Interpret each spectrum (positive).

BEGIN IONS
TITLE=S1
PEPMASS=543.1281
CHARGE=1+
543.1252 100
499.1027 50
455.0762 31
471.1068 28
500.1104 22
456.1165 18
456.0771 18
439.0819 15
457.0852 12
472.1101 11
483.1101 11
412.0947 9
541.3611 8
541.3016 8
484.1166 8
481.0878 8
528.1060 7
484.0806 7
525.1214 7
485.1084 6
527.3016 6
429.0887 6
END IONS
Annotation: Ion formula C30H23O10+; adduct and structure open. (p = 0.95). Retention 7.2 min.
Structure candidates for C30H22O10 [M+H]+, most likely first: COc1c(O)c2c(=O)cc(OC)c3c4c(OC)cc(=O)c5c6c(c7c(c(c1C(C(C)=O)C7C(C)=O)c23)c54)OCO6 (0.13) | none of these (0.87)
Fragment ions: 543.1252 C30H23O10+ precursor | 528.1060 C29H20O10+• | 500.1104 C28H20O9+• | 499.1027 C28H19O9+ (loss of C2H4O) | 484.1166 C28H20O8+• | 484.0806 C27H16O9+• | 471.1068 C27H19O8+ (loss of C3H4O2) | 455.0762 C26H15O8+ (loss of C4H8O2) | 439.0819 C26H15O7+ (loss of C4H8O3) | 412.0947 C25H16O6+•

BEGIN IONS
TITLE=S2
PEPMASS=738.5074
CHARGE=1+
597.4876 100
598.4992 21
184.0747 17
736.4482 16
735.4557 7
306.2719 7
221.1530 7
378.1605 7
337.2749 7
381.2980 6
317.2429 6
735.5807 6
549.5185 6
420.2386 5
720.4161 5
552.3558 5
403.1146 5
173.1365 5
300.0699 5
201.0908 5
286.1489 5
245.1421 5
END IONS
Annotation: Ion formula C41H73NO8P+; adduct and structure open. Likely class: Glycerophospholipids. (p = 0.98). Retention 8.7 min.
Fragment ions: 597.4876 C39H65O4+ (loss of C2H8NO4P) | 381.2980 C23H41O4+ | 337.2749 C21H37O3+ | 221.1530 C14H21O2+ | 201.0908 C13H13O2+ | 184.0747 C12H10NO+

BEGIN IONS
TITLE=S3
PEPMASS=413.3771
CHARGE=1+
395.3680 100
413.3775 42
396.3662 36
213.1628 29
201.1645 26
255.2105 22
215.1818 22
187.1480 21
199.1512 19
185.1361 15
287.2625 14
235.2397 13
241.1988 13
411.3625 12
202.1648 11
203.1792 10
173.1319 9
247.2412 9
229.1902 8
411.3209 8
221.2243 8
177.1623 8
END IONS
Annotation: Ion formula C29H49O+; adduct and structure open. Likely class: Steroids and steroid derivatives. (p = 1.00). Retention 8.8 min.
Fragment ions: 413.3775 C29H49O+ precursor | 395.3680 C29H47+ (loss of H2O) | 255.2105 C19H27+ (loss of C10H22O) | 247.2412 C18H31+ (loss of C11H18O) | 213.1628 C16H21+ | 203.1792 C15H23+ | 201.1645 C15H21+ | 187.1480 C14H19+ | 173.1319 C13H17+

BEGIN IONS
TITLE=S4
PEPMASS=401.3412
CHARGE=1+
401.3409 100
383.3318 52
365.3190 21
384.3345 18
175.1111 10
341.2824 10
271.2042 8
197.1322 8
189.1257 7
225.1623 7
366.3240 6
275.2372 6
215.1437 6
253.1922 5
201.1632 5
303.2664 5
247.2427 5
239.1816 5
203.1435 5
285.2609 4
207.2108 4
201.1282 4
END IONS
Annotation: Ion formula C27H45O2+; adduct and structure open. (p = 1.00). Retention 9.0 min.
Structure candidates for C27H44O2 [M+H]+, most likely first: alfacalcidol, C=C1C(=CC=C2CCCC3(C)C2CCC3C(C)CCCC(C)C)CC(O)CC1O (0.37) | Calcidiol, C=C1CCC(O)CC1=CC=C1CCCC2(C)C1CCC2C(C)CCCC(C)(C)O (0.21) | 7-Dehydrocholesterol 5,6-oxide, CC(C)CCCC(C)C1CCC2C3=CC4OC45CC(O)CCC5(C)C3CCC21C (0.06) | none of these (0.36)
Fragment ions: 401.3409 C27H45O2+ precursor | 383.3318 C27H43O+ (loss of H2O) | 365.3190 C27H41+ (loss of 2 H2O) | 341.2824 C24H37O+ (loss of C3H8O) | 275.2372 C19H31O+ (loss of C8H14O) | 271.2042 C19H27O+ (loss of C8H18O) | 247.2427 C18H31+ (loss of C9H14O2) | 215.1437 C15H19O+ (loss of C12H26O) | 207.2108 C15H27+ (loss of C12H18O2) | 203.1435 C14H19O+ (loss of C13H26O) | 201.1632 C15H21+ | 201.1282 C14H17O+ | 197.1322 C15H17+ | 175.1111 C12H15O+

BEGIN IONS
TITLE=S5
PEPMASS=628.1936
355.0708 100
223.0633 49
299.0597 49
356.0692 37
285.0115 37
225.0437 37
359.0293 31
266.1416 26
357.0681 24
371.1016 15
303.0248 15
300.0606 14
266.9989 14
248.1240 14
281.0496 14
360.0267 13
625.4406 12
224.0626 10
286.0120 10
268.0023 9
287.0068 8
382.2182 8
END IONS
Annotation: Not annotated. Retention 9.1 min.

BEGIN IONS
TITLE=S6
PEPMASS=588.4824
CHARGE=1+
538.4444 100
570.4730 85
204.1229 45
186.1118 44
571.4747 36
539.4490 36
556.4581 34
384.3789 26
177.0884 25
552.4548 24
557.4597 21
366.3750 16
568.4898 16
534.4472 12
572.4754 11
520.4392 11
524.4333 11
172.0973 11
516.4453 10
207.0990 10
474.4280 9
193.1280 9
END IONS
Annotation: Ion C33H66NO7+, likely [M+H]+ of C33H65NO7; structure open. (p = 0.94). Retention 9.4 min.
Fragment ions: 570.4730 C33H64NO6+ (loss of H2O) | 556.4581 C32H62NO6+ (loss of CH4O) | 538.4444 C32H60NO5+ (loss of CH6O2) | 204.1229 C9H18NO4+ | 186.1118 C9H16NO3+ | 172.0973 C8H14NO3+

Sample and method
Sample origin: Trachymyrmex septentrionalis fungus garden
Instrument: maXis
This injection: extract: dichloromethane/methanol; method: C18 reversed phase, ESI, maXis Q-TOF; material: fungus garden
Data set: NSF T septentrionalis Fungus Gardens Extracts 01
